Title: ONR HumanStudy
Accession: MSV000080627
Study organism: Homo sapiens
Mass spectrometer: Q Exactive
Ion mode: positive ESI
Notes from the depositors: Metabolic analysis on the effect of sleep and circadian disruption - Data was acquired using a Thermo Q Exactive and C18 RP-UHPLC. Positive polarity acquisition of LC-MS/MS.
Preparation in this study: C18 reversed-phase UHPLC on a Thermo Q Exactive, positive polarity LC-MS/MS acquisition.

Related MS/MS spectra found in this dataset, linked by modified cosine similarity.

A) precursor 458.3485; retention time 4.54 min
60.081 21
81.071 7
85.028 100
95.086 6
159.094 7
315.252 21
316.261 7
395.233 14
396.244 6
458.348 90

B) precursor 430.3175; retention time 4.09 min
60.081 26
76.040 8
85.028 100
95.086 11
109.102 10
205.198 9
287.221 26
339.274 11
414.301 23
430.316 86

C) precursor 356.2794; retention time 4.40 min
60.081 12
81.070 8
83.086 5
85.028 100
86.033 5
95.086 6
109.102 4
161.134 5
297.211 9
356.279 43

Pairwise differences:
B = C +C3H6O2 (74.038)
A = B +C2H4 (28.031)

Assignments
C: Likely formula C20H37NO4 ([M+H]+, ion C20H38NO4+). Likely class: Fatty Acyls.
B: Level 3: CAR 16:1;O2 | C23H43NO6 | [M+H]+. The places of the oxygens and of any double bond are not determined.
A: Fragments are those of a acylcarnitine. Mass fits CAR 18:1;O2, C25H47NO6, as [M+H]+.
